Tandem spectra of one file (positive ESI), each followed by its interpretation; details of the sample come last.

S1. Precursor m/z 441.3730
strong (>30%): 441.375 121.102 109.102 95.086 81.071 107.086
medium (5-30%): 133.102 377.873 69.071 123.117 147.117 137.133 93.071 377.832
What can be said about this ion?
The ion is C30H49O2+. tR 7.5 min.
Peak assignments: 69.071 = C5H9+; 81.071 = C6H9+; 93.071 = C7H9+; 95.086 = C7H11+; 107.086 = C8H11+; 109.102 = C8H13+; 121.102 = C9H13+; 123.117 = C9H15+; 137.133 = C10H17+; 147.117 = C11H15+; 441.375 = C30H49O2+ (precursor)

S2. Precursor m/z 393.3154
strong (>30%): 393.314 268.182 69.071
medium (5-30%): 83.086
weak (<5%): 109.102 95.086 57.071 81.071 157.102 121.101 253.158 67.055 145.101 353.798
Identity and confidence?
The ion is C28H41O+. Likely class: Steroids and steroid derivatives. tR 7.5 min.
Peak assignments: 57.071 = C4H9+; 67.055 = C5H7+; 69.071 = C5H9+; 81.071 = C6H9+; 83.086 = C6H11+; 95.086 = C7H11+; 109.102 = C8H13+; 121.101 = C9H13+; 145.101 = C11H13+; 157.102 = C12H13+; 268.182 = C19H24O+•; 393.314 = C28H41O+ (precursor)
Structure candidates for C28H40O [M+H]+, most likely first: CC(C)C(C)C=CC(C)C1CC=C2C3=C(CCC21C)C1(C)CCC(=O)C=C1CC3 (in silico) 10%; other 90%

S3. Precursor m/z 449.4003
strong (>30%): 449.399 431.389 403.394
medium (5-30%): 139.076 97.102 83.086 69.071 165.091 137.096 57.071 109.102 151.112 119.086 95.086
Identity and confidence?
The ion is C29H53O3+. tR 7.5 min.
Peak assignments: 57.071 = C4H9+; 69.071 = C5H9+; 83.086 = C6H11+; 95.086 = C7H11+; 97.102 = C7H13+; 109.102 = C8H13+; 119.086 = C9H11+; 137.096 = C9H13O+; 139.076 = C8H11O2+; 151.112 = C10H15O+; 165.091 = C10H13O2+; 403.394 = C28H51O+ (loss of CH2O2); 431.389 = C29H51O2+ (loss of H2O); 449.399 = C29H53O3+ (precursor)

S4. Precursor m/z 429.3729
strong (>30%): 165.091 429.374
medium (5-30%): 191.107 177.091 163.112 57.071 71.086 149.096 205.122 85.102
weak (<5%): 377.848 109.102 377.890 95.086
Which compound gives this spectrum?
The ion is C29H49O2+. Likely class: Prenol lipids. tR 7.5 min.
Peak assignments: 57.071 = C4H9+; 71.086 = C5H11+; 85.102 = C6H13+; 149.096 = C10H13O+; 163.112 = C11H15O+; 165.091 = C10H13O2+; 177.091 = C11H13O2+; 191.107 = C12H15O2+; 205.122 = C13H17O2+; 429.374 = C29H49O2+ (precursor)
Structure candidates, most likely first: Cc1c(C)c2c(c(C)c1O)C=CC(C)(CCCC(C)CCCC(C)CCCC(C)C)O2 as [M+H]+ 12%; Tocopherylquinone, CC1=C(C)C(=O)C(CCC(C)(O)CCCC(C)CCCC(C)CCCC(C)C)=C(C)C1=O as [M+H-H2O]+ 9%; Cc1c(C)c2c(c(C)c1O)CCC(C)(CCCC(C)CCCC(C)CCCC(C)(C)O)O2 as [M+H-H2O]+ 4%; 13-hydroxy-alpha-tocopherol, Cc1c(C)c2c(c(C)c1O)CCC(C)(CCCC(C)CCCC(C)CCCC(C)CO)O2 as [M+H-H2O]+ 3%; other 72%

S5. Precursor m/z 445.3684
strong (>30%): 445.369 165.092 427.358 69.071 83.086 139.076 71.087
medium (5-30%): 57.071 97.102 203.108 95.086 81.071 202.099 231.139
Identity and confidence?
The ion is C29H49O3+. tR 7.5 min.
Peak assignments: 57.071 = C4H9+; 69.071 = C5H9+; 71.087 = C5H11+; 81.071 = C6H9+; 83.086 = C6H11+; 95.086 = C7H11+; 97.102 = C7H13+; 139.076 = C8H11O2+; 165.092 = C10H13O2+; 202.099 = C13H14O2+•; 203.108 = C13H15O2+; 231.139 = C15H19O2+; 427.358 = C29H47O2+ (loss of H2O); 445.369 = C29H49O3+ (precursor)

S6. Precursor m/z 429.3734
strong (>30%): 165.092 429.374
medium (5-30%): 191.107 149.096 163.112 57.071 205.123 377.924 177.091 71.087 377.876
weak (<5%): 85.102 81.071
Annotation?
The ion is C29H49O2+. Likely class: Prenol lipids. tR 7.5 min.
Peak assignments: 57.071 = C4H9+; 71.087 = C5H11+; 85.102 = C6H13+; 149.096 = C10H13O+; 163.112 = C11H15O+; 165.092 = C10H13O2+; 177.091 = C11H13O2+; 191.107 = C12H15O2+; 205.123 = C13H17O2+; 429.374 = C29H49O2+ (precursor)
Structure candidates for C29H48O2 [M+H]+, most likely first: Cc1c(C)c2c(c(C)c1O)CCC(C)(C=CCC(C)CCCC(C)CCCC(C)C)O2 26%; other 74%

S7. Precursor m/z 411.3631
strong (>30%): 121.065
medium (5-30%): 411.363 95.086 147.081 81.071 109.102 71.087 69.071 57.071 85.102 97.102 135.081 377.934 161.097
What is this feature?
The ion is C29H47O+. tR 7.7 min.
Peak assignments: 57.071 = C4H9+; 69.071 = C5H9+; 71.087 = C5H11+; 81.071 = C6H9+; 85.102 = C6H13+; 95.086 = C7H11+; 97.102 = C7H13+; 109.102 = C8H13+; 121.065 = C8H9O+; 135.081 = C9H11O+; 147.081 = C10H11O+; 161.097 = C11H13O+; 411.363 = C29H47O+ (precursor)

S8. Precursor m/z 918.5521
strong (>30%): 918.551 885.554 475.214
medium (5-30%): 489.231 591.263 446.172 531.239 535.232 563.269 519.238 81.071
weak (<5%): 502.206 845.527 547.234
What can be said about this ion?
No annotation. tR 7.7 min.

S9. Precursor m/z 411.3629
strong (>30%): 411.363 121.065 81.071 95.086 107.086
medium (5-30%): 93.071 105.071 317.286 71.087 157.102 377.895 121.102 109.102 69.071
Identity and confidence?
The ion is C29H47O+. tR 7.8 min.
Peak assignments: 69.071 = C5H9+; 71.087 = C5H11+; 81.071 = C6H9+; 93.071 = C7H9+; 95.086 = C7H11+; 105.071 = C8H9+; 107.086 = C8H11+; 109.102 = C8H13+; 121.065 = C8H9O+; 121.102 = C9H13+; 157.102 = C12H13+; 317.286 = C22H37O+ (loss of C7H10); 411.363 = C29H47O+ (precursor)
Structure candidates for C29H46O [M+H]+, most likely first: Stigmasta-3,5-dien-7-one, CCC(CCC(C)C1CCC2C3C(=O)C=C4C=CCCC4(C)C3CCC12C)C(C)C 7%; CCC(CCC(C)C1CCC2C3CC(=O)C4=CC=CCC4(C)C3CCC12C)C(C)C 6%; CCC(CCC(C)C1CCC2C3CC=C4CC(=O)C=CC4(C)C3CCC12C)C(C)C 4%; 5DFB5B8A-B23B-476A-A16D-E3081D5A7195, CCC(CCC(C)C1CCC2C3CCC4=CC=CC(=O)C4(C)C3CCC12C)C(C)C 3%; other 80%

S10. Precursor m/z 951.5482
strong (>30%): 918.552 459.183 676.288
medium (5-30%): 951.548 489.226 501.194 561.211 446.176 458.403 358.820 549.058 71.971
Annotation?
Unknown. tR 7.8 min.

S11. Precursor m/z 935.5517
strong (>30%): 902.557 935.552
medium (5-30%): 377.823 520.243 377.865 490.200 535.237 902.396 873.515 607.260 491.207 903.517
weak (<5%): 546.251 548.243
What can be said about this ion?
No confident match or formula. tR 7.8 min.

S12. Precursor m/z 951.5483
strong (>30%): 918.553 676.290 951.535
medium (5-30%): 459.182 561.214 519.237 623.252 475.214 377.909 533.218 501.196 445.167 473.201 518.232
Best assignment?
Unknown. tR 7.8 min.

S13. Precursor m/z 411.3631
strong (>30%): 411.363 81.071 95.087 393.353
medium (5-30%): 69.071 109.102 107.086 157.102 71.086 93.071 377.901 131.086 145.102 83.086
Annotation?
The ion is C29H47O+. tR 7.8 min.
Peak assignments: 69.071 = C5H9+; 71.086 = C5H11+; 81.071 = C6H9+; 83.086 = C6H11+; 93.071 = C7H9+; 95.087 = C7H11+; 107.086 = C8H11+; 109.102 = C8H13+; 131.086 = C10H11+; 145.102 = C11H13+; 157.102 = C12H13+; 393.353 = C29H45+ (loss of H2O); 411.363 = C29H47O+ (precursor)

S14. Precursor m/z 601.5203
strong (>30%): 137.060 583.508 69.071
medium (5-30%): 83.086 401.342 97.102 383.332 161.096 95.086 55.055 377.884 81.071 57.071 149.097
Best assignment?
Tentative composition C39H69O4+. tR 7.9 min.
Peak assignments: 55.055 = C4H7+; 57.071 = C4H9+; 69.071 = C5H9+; 81.071 = C6H9+; 83.086 = C6H11+; 95.086 = C7H11+; 97.102 = C7H13+; 137.060 = C8H9O2+; 149.097 = C10H13O+; 161.096 = C11H13O+; 383.332 = C27H43O+; 401.342 = C27H45O2+; 583.508 = C39H67O3+ (loss of H2O)

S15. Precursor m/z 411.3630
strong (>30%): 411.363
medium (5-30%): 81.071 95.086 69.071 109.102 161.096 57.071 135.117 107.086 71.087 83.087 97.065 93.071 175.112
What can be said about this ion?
The ion is C29H47O+. Likely class: Steroids and steroid derivatives. tR 7.9 min.
Peak assignments: 57.071 = C4H9+; 69.071 = C5H9+; 71.087 = C5H11+; 81.071 = C6H9+; 83.087 = C6H11+; 93.071 = C7H9+; 95.086 = C7H11+; 97.065 = C6H9O+; 107.086 = C8H11+; 109.102 = C8H13+; 135.117 = C10H15+; 161.096 = C11H13O+; 175.112 = C12H15O+; 411.363 = C29H47O+ (precursor)

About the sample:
Organism or sample type: Plumbago aphylla
Mass spectrometer: Q Exactive
Study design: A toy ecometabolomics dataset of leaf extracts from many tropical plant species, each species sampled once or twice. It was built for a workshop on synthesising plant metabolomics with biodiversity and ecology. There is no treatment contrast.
Run details: material: leaves; extract: ethyl acetate (100%); method: Q Exactive, reverse phase C18, ESI positive
Project: sdiv ecometabolomics toydataset
